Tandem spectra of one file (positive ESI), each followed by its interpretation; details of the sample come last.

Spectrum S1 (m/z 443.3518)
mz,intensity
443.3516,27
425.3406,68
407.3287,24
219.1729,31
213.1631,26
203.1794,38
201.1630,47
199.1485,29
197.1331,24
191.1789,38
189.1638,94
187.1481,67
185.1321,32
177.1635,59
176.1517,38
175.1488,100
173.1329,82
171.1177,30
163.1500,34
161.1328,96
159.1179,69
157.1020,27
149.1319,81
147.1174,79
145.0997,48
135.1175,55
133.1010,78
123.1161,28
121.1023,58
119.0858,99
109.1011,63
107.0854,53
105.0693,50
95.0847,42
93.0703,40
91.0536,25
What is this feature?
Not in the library, but it fragments like Platanic acid (CC(=O)C1CCC2(C(=O)O)CCC3(C)C(CCC4C5(C)CCC(O)C(C)(C)C5CCC43C)C12) offset by -15.9949 = -O. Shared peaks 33, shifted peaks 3. That gives C29H46O3 ([M+H]+). Suggests one oxygen fewer (a deoxy form). The scaffold is a hypothesis. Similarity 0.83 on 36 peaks. Eluted at 231 s.
Peaks: 91.0536 = C7H7+; 93.0703 = C7H9+; 95.0847 = C7H11+; 105.0693 = C8H9+; 107.0854 = C8H11+; 109.1011 = C8H13+; 119.0858 = C9H11+; 121.1023 = C9H13+; 123.1161 = C9H15+; 133.1010 = C10H13+; 135.1175 = C10H15+; 147.1174 = C11H15+; 149.1319 = C11H17+; 159.1179 = C12H15+; 161.1328 = C12H17+; 171.1177 = C13H15+; 173.1329 = C13H17+; 175.1488 = C13H19+; 177.1635 = C13H21+; 185.1321 = C14H17+; 187.1481 = C14H19+; 189.1638 = C14H21+; 191.1789 = C14H23+; 201.1630 = C15H21+; 203.1794 = C15H23+; 407.3287 = C29H43O+ (2 H2O lost); 425.3406 = C29H45O2+ (H2O lost); 443.3516 = precursor

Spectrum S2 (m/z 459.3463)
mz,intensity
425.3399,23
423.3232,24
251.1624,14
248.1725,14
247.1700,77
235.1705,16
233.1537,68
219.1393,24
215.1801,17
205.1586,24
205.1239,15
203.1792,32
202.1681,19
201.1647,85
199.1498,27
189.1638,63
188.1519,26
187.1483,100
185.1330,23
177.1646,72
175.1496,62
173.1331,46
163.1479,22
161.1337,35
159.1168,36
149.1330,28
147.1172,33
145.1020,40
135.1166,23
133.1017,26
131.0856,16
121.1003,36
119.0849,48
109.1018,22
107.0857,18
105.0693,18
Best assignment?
Ion C29H47O4+, likely [M+H]+ of C29H46O4; structure open. Likely class: Prenol lipids. (p = 0.99). Eluted at 235 s.
Peaks: 105.0693 = C8H9+; 107.0857 = C8H11+; 109.1018 = C8H13+; 119.0849 = C9H11+; 121.1003 = C9H13+; 131.0856 = C10H11+; 133.1017 = C10H13+; 135.1166 = C10H15+; 145.1020 = C11H13+; 147.1172 = C11H15+; 149.1330 = C11H17+; 159.1168 = C12H15+; 161.1337 = C12H17+; 163.1479 = C12H19+; 173.1331 = C13H17+; 175.1496 = C13H19+; 177.1646 = C13H21+; 185.1330 = C14H17+; 187.1483 = C14H19+; 189.1638 = C14H21+; 199.1498 = C15H19+; 201.1647 = C15H21+; 203.1792 = C15H23+; 205.1239 = C13H17O2+; 205.1586 = C14H21O+; 215.1801 = C16H23+; 219.1393 = C14H19O2+; 233.1537 = C15H21O2+; 235.1705 = C15H23O2+; 247.1700 = C16H23O2+; 423.3232 = C29H43O2+ (2 H2O lost)

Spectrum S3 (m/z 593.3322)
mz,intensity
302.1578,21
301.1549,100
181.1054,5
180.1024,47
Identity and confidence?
Composition C33H45N4O6+; not identified further. Likely class: Tetrapyrroles and derivatives. (p = 1.00). Eluted at 244 s.
Peaks: 180.1024 = C10H14NO2+; 301.1549 = C17H21N2O3+

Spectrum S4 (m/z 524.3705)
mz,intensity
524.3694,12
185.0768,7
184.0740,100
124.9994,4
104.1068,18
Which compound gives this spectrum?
[M+H]+ of LPC 18:0, C26H54NO7P (rule-based lipid annotation). Eluted at 262 s.
Peaks: 104.1068 = C5H14NO+; 124.9994 = C2H6O4P+; 184.0740 = C5H15NO4P+; 524.3694 = precursor

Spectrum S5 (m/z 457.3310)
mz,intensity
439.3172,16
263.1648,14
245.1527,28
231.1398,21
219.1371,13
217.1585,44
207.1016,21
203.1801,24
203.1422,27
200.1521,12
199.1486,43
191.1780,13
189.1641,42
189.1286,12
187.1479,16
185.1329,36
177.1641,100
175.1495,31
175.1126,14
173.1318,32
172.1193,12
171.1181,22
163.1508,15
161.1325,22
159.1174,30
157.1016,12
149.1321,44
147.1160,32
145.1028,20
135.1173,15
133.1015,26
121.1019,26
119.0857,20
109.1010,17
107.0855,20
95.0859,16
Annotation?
Ion C29H45O4+, likely [M+H]+ of C29H44O4; structure open. (p = 0.80). Eluted at 273 s.
Peaks: 95.0859 = C7H11+; 107.0855 = C8H11+; 109.1010 = C8H13+; 119.0857 = C9H11+; 121.1019 = C9H13+; 133.1015 = C10H13+; 135.1173 = C10H15+; 147.1160 = C11H15+; 149.1321 = C11H17+; 157.1016 = C12H13+; 159.1174 = C12H15+; 161.1325 = C12H17+; 171.1181 = C13H15+; 173.1318 = C13H17+; 175.1126 = C12H15O+; 175.1495 = C13H19+; 177.1641 = C13H21+; 185.1329 = C14H17+; 187.1479 = C14H19+; 189.1286 = C13H17O+; 189.1641 = C14H21+; 199.1486 = C15H19+; 203.1422 = C14H19O+; 203.1801 = C15H23+; 207.1016 = C12H15O3+; 217.1585 = C15H21O+; 219.1371 = C14H19O2+; 231.1398 = C15H19O2+; 245.1527 = C16H21O2+; 263.1648 = C16H23O3+

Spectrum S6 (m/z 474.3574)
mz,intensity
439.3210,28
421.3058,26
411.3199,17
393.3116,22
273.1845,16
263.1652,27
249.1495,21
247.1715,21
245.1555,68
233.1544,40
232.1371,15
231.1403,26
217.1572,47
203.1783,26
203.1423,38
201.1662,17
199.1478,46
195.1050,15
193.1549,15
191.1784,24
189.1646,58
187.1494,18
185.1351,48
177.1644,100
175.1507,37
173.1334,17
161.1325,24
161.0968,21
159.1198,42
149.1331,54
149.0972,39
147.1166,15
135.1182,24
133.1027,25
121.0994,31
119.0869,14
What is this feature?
Ion C29H48NO4+, likely [M+NH4]+ of C29H44O4; structure open. (p = 0.90). Eluted at 273 s.
Peaks: 119.0869 = C9H11+; 135.1182 = C10H15+; 147.1166 = C11H15+; 149.0972 = C10H13O+; 149.1331 = C11H17+; 161.0968 = C11H13O+; 161.1325 = C12H17+; 173.1334 = C13H17+; 177.1644 = C13H21+; 187.1494 = C14H19+; 189.1646 = C14H21+; 191.1784 = C14H23+; 195.1050 = C14H13N+•; 199.1478 = C15H19+; 203.1423 = C14H19O+; 203.1783 = C15H23+; 233.1544 = C15H21O2+; 245.1555 = C16H21O2+; 247.1715 = C16H23O2+; 249.1495 = C15H21O3+; 263.1652 = C16H23O3+; 273.1845 = C18H25O2+; 439.3210 = C29H43O3+ (H2O + NH3 lost)
Chance of each structure for C29H44O4 [M+NH4]+: CC(C)=CCCC1=C2C(CC3(C)C2CC(O)C2C4(C)CCC(O)C(C)C4CCC23C)OC1=O 0.31; CC12CCC(C(=O)O)CC1C1=CC(=O)C3C4(C)CCC(O)C(C)(C)C4CCC3(C)C1(C)CC2 0.17; 30-Norhederagenin, C=C1CCC2(C(=O)O)CCC3(C)C(=CCC4C5(C)CCC(O)C(C)(CO)C5CCC43C)C2C1 0.06; not listed 0.46

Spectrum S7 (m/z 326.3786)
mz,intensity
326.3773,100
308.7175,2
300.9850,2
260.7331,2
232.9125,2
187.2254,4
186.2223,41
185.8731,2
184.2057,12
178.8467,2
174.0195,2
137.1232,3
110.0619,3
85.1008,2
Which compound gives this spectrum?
[M]+ of C22H48N: Didecyl-dimethylammonium, CCCCCCCCCC[N+](C)(C)CCCCCCCCCC, or an isomer much like it. Likely class: Organonitrogen compounds. (p = 0.91). Eluted at 275 s.
Peaks: 85.1008 = C6H13+; 184.2057 = C12H26N+; 186.2223 = C12H28N+; 326.3773 = precursor
Chance of each structure for C22H48N [M]+: Didecyl-dimethylammonium, CCCCCCCCCC[N+](C)(C)CCCCCCCCCC 0.35; not listed 0.65

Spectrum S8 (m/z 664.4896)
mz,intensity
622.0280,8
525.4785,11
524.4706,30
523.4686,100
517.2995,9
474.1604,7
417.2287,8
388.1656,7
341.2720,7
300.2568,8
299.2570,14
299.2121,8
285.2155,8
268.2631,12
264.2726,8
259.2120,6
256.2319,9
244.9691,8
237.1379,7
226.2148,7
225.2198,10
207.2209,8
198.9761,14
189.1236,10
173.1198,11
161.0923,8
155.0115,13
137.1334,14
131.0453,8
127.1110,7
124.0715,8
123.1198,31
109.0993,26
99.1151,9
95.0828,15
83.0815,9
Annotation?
PE 30:0, C35H70NO8P, [M+H]+; phosphatidylethanolamine by its class-specific fragments. Eluted at 298 s.
Peaks: 127.1110 = C8H15O+; 137.1334 = C10H17+; 155.0115 = C3H8O5P+; 173.1198 = C12H15N+•; 268.2631 = C17H34NO+; 299.2570 = C18H35O3+

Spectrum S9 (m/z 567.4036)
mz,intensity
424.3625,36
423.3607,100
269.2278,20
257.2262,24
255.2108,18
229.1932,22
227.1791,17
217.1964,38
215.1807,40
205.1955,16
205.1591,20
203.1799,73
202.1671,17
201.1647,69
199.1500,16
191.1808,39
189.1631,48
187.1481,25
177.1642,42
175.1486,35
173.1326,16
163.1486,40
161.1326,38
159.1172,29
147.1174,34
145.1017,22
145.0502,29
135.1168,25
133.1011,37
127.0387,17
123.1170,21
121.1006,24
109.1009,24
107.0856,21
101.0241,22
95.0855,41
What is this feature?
Composition C36H55O5+; not identified further. Likely class: Prenol lipids. (p = 1.00). Eluted at 318 s.
Peaks: 95.0855 = C7H11+; 101.0241 = C4H5O3+; 107.0856 = C8H11+; 109.1009 = C8H13+; 121.1006 = C9H13+; 123.1170 = C9H15+; 127.0387 = C6H7O3+; 133.1011 = C10H13+; 135.1168 = C10H15+; 145.0502 = C6H9O4+; 145.1017 = C11H13+; 147.1174 = C11H15+; 159.1172 = C12H15+; 161.1326 = C12H17+; 163.1486 = C12H19+; 173.1326 = C13H17+; 175.1486 = C13H19+; 177.1642 = C13H21+; 187.1481 = C14H19+; 189.1631 = C14H21+; 191.1808 = C14H23+; 199.1500 = C15H19+; 201.1647 = C15H21+; 203.1799 = C15H23+; 205.1591 = C14H21O+; 205.1955 = C15H25+; 215.1807 = C16H23+; 217.1964 = C16H25+; 227.1791 = C17H23+; 255.2108 = C19H27+; 257.2262 = C19H29+; 269.2278 = C20H29+; 423.3607 = C30H47O+

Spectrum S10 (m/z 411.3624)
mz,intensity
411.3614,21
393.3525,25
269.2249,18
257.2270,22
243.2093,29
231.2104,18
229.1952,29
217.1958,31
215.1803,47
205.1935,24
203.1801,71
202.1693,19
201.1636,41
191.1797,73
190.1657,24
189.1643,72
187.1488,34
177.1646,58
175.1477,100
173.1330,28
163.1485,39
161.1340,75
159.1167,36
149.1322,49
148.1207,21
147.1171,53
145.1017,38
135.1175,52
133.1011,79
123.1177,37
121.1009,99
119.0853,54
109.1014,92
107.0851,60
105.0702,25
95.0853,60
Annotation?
Ion C29H47O+, likely [M+H]+ of C29H46O; structure open. (p = 0.82). Eluted at 345 s.
Peaks: 95.0853 = C7H11+; 105.0702 = C8H9+; 107.0851 = C8H11+; 109.1014 = C8H13+; 119.0853 = C9H11+; 121.1009 = C9H13+; 123.1177 = C9H15+; 133.1011 = C10H13+; 135.1175 = C10H15+; 145.1017 = C11H13+; 147.1171 = C11H15+; 149.1322 = C11H17+; 159.1167 = C12H15+; 163.1485 = C12H19+; 173.1330 = C13H17+; 175.1477 = C13H19+; 177.1646 = C13H21+; 187.1488 = C14H19+; 189.1643 = C14H21+; 191.1797 = C14H23+; 201.1636 = C15H21+; 203.1801 = C15H23+; 215.1803 = C16H23+; 217.1958 = C16H25+; 229.1952 = C17H25+; 231.2104 = C17H27+; 243.2093 = C18H27+; 257.2270 = C19H29+; 269.2249 = C20H29+; 393.3525 = C29H45+ (H2O lost); 411.3614 = precursor
Chance of each structure for C29H46O [M+H]+: CC1(C)CCC2CCC3(C)C(=CCC4C5(C)CCC(=O)C(C)(C)C5CCC43C)C2C1 0.29; CC1CCC2(C)CCC3(C)C(=CCC4C5(C)CCC(=O)C(C)C5CCC43C)C2C1C 0.03; not listed 0.68

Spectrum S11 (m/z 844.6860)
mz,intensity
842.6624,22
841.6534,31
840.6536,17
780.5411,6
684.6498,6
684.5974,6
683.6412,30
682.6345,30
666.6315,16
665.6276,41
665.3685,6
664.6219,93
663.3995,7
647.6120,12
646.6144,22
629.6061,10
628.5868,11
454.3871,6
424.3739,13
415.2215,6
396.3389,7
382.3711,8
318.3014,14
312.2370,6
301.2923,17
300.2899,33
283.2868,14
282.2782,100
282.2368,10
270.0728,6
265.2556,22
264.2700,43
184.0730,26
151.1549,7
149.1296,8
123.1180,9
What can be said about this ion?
Ion C48H94NO10+, likely [M+H]+ of C48H93NO10; structure open. Likely class: Sphingolipids. (p = 0.95). Eluted at 381 s.
Peaks: 123.1180 = C9H15+; 184.0730 = C9H12O4+•; 264.2700 = C18H34N+; 282.2782 = C18H36NO+; 300.2899 = C18H38NO2+; 318.3014 = C18H40NO3+; 382.3711 = C24H48NO2+; 424.3739 = C30H48O+•; 454.3871 = C27H52NO4+; 628.5868 = C38H78NO5+; 629.6061 = C39H81O5+; 646.6144 = C42H80NO3+; 647.6120 = C46H79O+; 664.6219 = C42H82NO4+; 682.6345 = C42H84NO5+; 684.6498 = C42H86NO5+

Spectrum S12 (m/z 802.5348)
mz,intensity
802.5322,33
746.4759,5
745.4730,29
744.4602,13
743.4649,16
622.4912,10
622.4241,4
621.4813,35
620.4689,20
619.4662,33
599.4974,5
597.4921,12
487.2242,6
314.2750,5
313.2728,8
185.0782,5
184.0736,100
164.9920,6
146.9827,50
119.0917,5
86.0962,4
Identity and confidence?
Composition C44H78NNaO8P+; not identified further. Likely class: Glycerophospholipids. (p = 0.94). Eluted at 392 s.
Peaks: 86.0962 = C5H12N+; 146.9827 = C2H5NaO4P+; 164.9920 = C2H7NaO5P+; 313.2728 = C19H37O3+; 487.2242 = C25H37NaO6P+; 622.4912 = C35H70NNaO4P+; 743.4649 = C41H69NaO8P+ (C3H9N lost); 744.4602 = C40H68NNaO8P+ (C4H10 lost); 802.5322 = precursor

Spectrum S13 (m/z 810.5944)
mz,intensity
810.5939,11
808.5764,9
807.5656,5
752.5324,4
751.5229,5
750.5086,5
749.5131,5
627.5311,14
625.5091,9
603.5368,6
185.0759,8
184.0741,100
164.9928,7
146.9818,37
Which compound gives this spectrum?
Ion C46H85NO8P+, likely [M+H]+ of C46H84NO8P; structure open. Likely class: Glycerophospholipids. (p = 0.93). Eluted at 394 s.
Peaks: 184.0741 = C5H15NO4P+; 603.5368 = C39H71O4+; 751.5229 = C43H76O8P+ (C3H9N lost); 810.5939 = precursor

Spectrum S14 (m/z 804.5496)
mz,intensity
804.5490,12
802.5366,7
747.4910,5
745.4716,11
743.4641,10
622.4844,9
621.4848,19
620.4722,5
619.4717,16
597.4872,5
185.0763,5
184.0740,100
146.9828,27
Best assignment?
Composition C44H80NNaO8P+; not identified further. Likely class: Glycerophospholipids. (p = 0.98). Eluted at 395 s.
Peaks: 146.9828 = C2H5NaO4P+; 747.4910 = C41H73NaO8P+ (C3H7N lost); 804.5490 = precursor

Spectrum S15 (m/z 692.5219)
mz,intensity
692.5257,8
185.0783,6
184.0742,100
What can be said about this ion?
PC 29:0, C37H74NO8P, [M+H]+; phosphatidylcholine by its class-specific fragments. Eluted at 400 s.
Peaks: 184.0742 = C5H15NO4P+; 692.5257 = precursor

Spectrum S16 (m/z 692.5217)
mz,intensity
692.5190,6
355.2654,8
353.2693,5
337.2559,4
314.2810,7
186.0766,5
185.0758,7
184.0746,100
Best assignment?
phosphatidylcholine; PC 29:0; C37H74NO8P; [M+H]+. Eluted at 407 s.
Peaks: 353.2693 = C21H37O4+; 355.2654 = C24H35O2+

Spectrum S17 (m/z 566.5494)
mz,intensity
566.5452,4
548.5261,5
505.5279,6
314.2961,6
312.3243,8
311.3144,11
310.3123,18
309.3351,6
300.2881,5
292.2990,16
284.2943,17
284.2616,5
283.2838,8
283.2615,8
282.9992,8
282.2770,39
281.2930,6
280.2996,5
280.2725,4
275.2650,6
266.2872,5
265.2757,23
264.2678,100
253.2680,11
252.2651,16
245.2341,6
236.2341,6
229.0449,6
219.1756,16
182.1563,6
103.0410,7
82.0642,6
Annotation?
Fragments are those of a ceramide. Mass fits Cer 18:1;O2/18:0, C36H71NO3, as [M+H]+. Double-bond positions are not determined. Eluted at 435 s.
Peaks: 82.0642 = C5H8N+; 219.1756 = C15H23O+; 264.2678 = C18H34N+; 280.2996 = C19H38N+; 283.2615 = C18H35O2+; 284.2943 = C18H38NO+; 292.2990 = C20H38N+; 300.2881 = C18H38NO2+; 310.3123 = C20H40NO+; 312.3243 = C20H42NO+; 566.5452 = precursor

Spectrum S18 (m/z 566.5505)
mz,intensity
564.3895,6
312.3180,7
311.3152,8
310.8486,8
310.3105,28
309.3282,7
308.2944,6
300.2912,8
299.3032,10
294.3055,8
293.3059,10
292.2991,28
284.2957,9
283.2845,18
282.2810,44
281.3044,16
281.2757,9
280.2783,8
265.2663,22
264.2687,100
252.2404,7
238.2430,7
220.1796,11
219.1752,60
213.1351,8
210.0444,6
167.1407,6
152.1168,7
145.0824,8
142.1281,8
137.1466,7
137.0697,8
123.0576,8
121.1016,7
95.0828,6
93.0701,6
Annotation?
[M+H]+ of Cer 18:1;O2/18:0, C36H71NO3 (rule-based lipid annotation). Eluted at 437 s.
Peaks: 93.0701 = C7H9+; 121.1016 = C9H13+; 219.1752 = C15H23O+; 264.2687 = C18H34N+; 282.2810 = C18H36NO+; 284.2957 = C18H38NO+; 292.2991 = C20H38N+; 300.2912 = C18H38NO2+; 308.2944 = C20H38NO+; 310.3105 = C20H40NO+

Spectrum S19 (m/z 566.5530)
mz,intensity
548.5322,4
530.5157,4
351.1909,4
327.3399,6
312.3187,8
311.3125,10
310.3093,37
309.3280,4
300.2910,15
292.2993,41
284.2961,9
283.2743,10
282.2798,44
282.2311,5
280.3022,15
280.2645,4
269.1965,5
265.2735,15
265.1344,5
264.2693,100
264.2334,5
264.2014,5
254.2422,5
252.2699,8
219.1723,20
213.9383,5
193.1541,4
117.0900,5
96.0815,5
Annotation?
Level 3: Cer 36:1;O2 | C36H71NO3 | [M+H]+. Eluted at 440 s.
Peaks: 96.0815 = C6H10N+; 117.0900 = C6H13O2+; 252.2699 = C17H34N+; 264.2334 = C17H30NO+; 264.2693 = C18H34N+; 280.2645 = C18H34NO+; 280.3022 = C19H38N+; 282.2798 = C18H36NO+; 284.2961 = C18H38NO+; 292.2993 = C20H38N+; 300.2910 = C18H38NO2+; 310.3093 = C20H40NO+

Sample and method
Species: Mus musculus
Acquired on: impact
Study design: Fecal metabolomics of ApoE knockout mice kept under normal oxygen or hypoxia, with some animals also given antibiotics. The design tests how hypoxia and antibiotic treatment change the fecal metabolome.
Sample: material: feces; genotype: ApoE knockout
Title: ApoE-Knockout Mice Hypoxia Antibiotics
